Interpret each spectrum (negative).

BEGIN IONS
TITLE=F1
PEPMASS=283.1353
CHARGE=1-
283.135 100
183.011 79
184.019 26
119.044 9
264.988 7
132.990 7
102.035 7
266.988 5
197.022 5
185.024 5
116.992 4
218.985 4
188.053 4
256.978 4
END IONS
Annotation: Ion C15H23O3S-, likely [M-H]- of C15H24O3S; structure open. tR 7.7 min. Energy setting: 20.
Annotated peaks: 183.011: C8H7O3S-; 184.019: C8H8O3S-•; 283.135: C15H23O3S- (precursor)
Structure candidates for C15H24O3S [M-H]-, most likely first: 4-nonylbenzenesulfonic acid, CCCCCCCCCc1ccc(S(=O)(=O)O)cc1 (29%); not listed (71%)

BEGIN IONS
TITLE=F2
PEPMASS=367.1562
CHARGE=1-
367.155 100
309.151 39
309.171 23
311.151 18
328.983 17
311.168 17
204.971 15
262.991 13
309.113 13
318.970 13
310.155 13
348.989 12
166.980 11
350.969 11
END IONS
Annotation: No annotation. tR 7.7 min. Energy setting: 27.

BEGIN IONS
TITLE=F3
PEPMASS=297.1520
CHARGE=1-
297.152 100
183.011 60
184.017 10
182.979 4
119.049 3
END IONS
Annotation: Ion C16H25O3S-, likely [M-H]- of C16H26O3S; structure open. Class: Benzene and substituted derivatives. tR 8.3 min. Energy setting: 21.
Annotated peaks: 119.049: C8H7O-; 183.011: C8H7O3S-; 184.017: C8H8O3S-•; 297.152: C16H25O3S- (precursor)
Structure candidates for C16H26O3S [M-H]-, most likely first: 4-decan-3-ylbenzenesulfonic acid, CCCCCCCC(CC)c1ccc(S(=O)(=O)O)cc1 (18%); 4-decan-2-ylbenzenesulfonic acid, CCCCCCCCC(C)c1ccc(S(=O)(=O)O)cc1 (7%); 4-decylbenzenesulfonic acid, CCCCCCCCCCc1ccc(S(=O)(=O)O)cc1 (5%); 4-decan-5-ylbenzenesulfonic acid, CCCCCC(CCCC)c1ccc(S(=O)(=O)O)cc1 (4%); C10-LAS, CCCCCCC(CCC)c1ccc(S(=O)(=O)O)cc1 (4%); not listed (62%)

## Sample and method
Source: Homo sapiens
MS platform: Agilent 6550 QTOF
Material: follicular fluid
Method: RPLC negative mode
Clinical group: unexplained infertility
Sample metadata: sample source: Follicular fluid; fertility status: UI
Dataset: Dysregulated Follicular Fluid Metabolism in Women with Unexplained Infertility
